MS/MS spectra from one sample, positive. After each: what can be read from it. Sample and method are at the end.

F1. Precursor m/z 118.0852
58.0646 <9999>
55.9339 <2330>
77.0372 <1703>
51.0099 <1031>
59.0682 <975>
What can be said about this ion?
The ion is C5H12NO2+. It comes off at 0.8 min.
Peak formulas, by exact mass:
- 58.0646 = C3H8N+ (loss of C2H4O2)

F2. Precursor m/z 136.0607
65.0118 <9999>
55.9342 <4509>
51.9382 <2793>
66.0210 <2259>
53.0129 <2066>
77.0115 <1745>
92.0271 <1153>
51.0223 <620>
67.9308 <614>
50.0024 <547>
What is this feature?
The ion is C5H6N5+. It comes off at 0.8 min.
Peak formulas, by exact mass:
- 50.0024 = C3N+ (loss of C2H6N4)
- 53.0129 = C2HN2+ (loss of C3H5N3)
- 65.0118 = C3HN2+ (loss of C2H5N3)

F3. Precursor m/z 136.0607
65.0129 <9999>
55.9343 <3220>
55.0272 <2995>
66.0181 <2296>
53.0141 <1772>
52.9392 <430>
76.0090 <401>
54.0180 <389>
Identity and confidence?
The ion is C5H6N5+. It comes off at 0.8 min.
Peak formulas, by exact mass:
- 53.0141 = C2HN2+ (loss of C3H5N3)
- 55.0272 = C2H3N2+ (loss of C3H3N3)
- 65.0129 = C3HN2+ (loss of C2H5N3)

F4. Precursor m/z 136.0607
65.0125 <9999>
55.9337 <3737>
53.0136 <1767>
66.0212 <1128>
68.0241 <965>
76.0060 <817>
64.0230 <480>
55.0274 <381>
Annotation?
The ion is C5H6N5+. It comes off at 0.8 min.
Peak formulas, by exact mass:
- 53.0136 = C2HN2+ (loss of C3H5N3)
- 65.0125 = C3HN2+ (loss of C2H5N3)

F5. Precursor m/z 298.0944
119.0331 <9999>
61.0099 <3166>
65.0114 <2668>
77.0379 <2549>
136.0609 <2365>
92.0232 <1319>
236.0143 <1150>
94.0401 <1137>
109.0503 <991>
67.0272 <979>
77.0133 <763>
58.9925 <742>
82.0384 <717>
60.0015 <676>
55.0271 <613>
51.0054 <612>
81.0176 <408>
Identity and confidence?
Level 3: C11H15N5O3S | [M+H]+ | 5'-methylthioadenosine or isomer | C1(CSC)OC(n2cnc3c(N)ncnc32)C(O)C1O. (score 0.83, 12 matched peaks). It comes off at 0.8 min.
Peak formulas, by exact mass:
- 61.0099 = C2H5S+
- 77.0133 = C4HN2+
- 82.0384 = C3H4N3+
- 92.0232 = C4H2N3+
- 94.0401 = C4H4N3+
- 109.0503 = C4H5N4+ (loss of C7H11NO3S)
- 136.0609 = C5H6N5+ (loss of C6H10O3S)

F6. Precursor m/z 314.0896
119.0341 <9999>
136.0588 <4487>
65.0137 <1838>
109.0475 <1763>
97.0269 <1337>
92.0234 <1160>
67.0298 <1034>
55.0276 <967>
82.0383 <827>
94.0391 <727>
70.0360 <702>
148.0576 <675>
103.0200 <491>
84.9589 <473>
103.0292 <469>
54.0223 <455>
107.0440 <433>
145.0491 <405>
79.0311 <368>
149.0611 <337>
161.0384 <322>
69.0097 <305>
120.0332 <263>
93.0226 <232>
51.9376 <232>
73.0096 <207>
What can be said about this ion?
C11H16N5O4S+; most likely C11H15N5O4S as [M+H]+. No structure assigned. It comes off at 0.5 min.
Peak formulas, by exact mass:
- 55.0276 = C2H3N2+
- 65.0137 = C3HN2+
- 67.0298 = C3H3N2+
- 82.0383 = C3H4N3+
- 92.0234 = C4H2N3+
- 94.0391 = C4H4N3+
- 103.0200 = C4H7OS+
- 107.0440 = C2H7N2O3+
Candidates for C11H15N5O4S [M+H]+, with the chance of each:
- 21% 5'-Deoxy-5'-(methylsulfinyl)adenosine, C[S+]([O-])CC1OC(n2cnc3c(N)ncnc32)C(O)C1O
- 79% other

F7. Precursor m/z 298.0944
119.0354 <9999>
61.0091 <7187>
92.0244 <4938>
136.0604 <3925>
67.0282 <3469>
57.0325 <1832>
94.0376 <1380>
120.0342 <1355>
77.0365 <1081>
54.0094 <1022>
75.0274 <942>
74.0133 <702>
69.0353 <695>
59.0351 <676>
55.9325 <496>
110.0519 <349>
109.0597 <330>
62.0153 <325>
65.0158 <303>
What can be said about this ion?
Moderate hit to 5'-methylthioadenosine, CSCC1OC(n2cnc3c(N)ncnc32)C(O)C1O; C11H15N5O3S as [M+H]+. The formula is firmer than the structure. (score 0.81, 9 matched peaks). It comes off at 0.8 min.
Peak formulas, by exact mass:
- 61.0091 = C2H5S+
- 67.0282 = C3H3N2+
- 75.0274 = C3H7S+
- 92.0244 = C4H2N3+
- 119.0354 = C5H3N4+ (loss of C6H13NO3S)
- 136.0604 = C5H6N5+ (loss of C6H10O3S)

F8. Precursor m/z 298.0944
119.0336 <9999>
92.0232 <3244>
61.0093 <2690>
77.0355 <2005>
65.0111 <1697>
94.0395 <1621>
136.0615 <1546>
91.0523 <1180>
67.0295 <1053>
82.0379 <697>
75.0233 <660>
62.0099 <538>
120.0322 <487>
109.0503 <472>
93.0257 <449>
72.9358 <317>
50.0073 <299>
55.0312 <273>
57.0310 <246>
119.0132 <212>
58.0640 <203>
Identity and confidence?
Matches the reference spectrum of 5'-methylthioadenosine. Formula C11H15N5O3S, ion [M+H]+, structure c12ncn(C3OC(CSC)C(O)C3O)c1ncnc2N. No standard was run, so an isomer is possible. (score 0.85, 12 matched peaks). It comes off at 0.8 min.
Peak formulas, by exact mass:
- 61.0093 = C2H5S+
- 67.0295 = C3H3N2+
- 92.0232 = C4H2N3+
- 94.0395 = C4H4N3+
- 109.0503 = C4H5N4+ (loss of C7H11NO3S)
- 119.0336 = C5H3N4+ (loss of C6H13NO3S)
- 136.0615 = C5H6N5+ protonated adenine

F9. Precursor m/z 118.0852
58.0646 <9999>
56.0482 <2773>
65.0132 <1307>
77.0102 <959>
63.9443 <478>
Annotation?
The ion is C5H12NO2+. It comes off at 0.5 min.
Peak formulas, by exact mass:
- 56.0482 = C3H6N+ (loss of C2H6O2)
- 58.0646 = C3H8N+ (loss of C2H4O2)

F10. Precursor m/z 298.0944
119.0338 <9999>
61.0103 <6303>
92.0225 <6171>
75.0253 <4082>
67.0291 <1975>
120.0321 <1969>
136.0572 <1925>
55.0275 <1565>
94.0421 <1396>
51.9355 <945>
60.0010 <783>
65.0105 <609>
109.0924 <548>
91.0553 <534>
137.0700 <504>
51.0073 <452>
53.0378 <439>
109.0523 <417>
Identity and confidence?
Level 3: C11H15N5O3S | [M+H]+ | 5'-methylthioadenosine or isomer | CSCC1OC(n2cnc3c(N)ncnc32)C(O)C1O. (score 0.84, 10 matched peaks). It comes off at 0.8 min.
Peak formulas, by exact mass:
- 55.0275 = C2H3N2+
- 61.0103 = C2H5S+
- 67.0291 = C3H3N2+
- 75.0253 = C3H7S+
- 92.0225 = C4H2N3+
- 119.0338 = C5H3N4+ (loss of C6H13NO3S)

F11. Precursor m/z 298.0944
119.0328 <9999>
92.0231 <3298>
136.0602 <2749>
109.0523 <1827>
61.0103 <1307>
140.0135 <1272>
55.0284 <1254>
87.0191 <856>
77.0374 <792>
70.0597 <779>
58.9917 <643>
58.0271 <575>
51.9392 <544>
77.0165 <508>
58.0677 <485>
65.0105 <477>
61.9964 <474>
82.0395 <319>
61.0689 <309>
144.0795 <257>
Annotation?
[M+H]+ of C11H15N5O3S. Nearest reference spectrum 5'-methylthioadenosine, CSCC1OC(n2cnc3c(N)ncnc32)C(O)C1O; the fit is partial, so an isomer is as likely. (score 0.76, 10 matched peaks). It comes off at 0.8 min.
Peak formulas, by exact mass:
- 55.0284 = C2H3N2+
- 61.0103 = C2H5S+
- 82.0395 = C3H4N3+
- 92.0231 = C4H2N3+
- 136.0602 = C5H6N5+ (loss of C6H10O3S)

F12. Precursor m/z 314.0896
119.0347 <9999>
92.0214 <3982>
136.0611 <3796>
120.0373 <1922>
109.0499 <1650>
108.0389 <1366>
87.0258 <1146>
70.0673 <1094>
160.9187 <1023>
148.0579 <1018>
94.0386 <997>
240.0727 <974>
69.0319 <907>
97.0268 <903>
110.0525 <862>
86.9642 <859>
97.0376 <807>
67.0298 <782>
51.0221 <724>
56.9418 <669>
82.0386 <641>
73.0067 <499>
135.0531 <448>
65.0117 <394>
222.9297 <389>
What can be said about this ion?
C11H16N5O4S+; most likely C11H15N5O4S as [M+H]+. No structure assigned. It comes off at 0.5 min.
Peak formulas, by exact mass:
- 51.0221 = C4H3+
- 67.0298 = C3H3N2+
- 82.0386 = C3H4N3+
- 87.0258 = C4H7S+
- 94.0386 = C4H4N3+
- 240.0727 = C8H10N5O4+ (loss of C3H6S)
Candidates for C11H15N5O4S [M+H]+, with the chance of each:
- 21% 5'-Deoxy-5'-(methylsulfinyl)adenosine, C[S+]([O-])CC1OC(n2cnc3c(N)ncnc32)C(O)C1O
- 79% other

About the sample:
Sample origin: Antarctic bacteria
MS platform: Agilent QTOF
Sample metadata: medium: ISP4; treatment: sodium nitroprusside (SNP)
Study: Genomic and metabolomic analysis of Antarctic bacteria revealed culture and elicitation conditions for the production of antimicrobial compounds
Keywords: Metabolome, Antarctic, Bacteria
Repository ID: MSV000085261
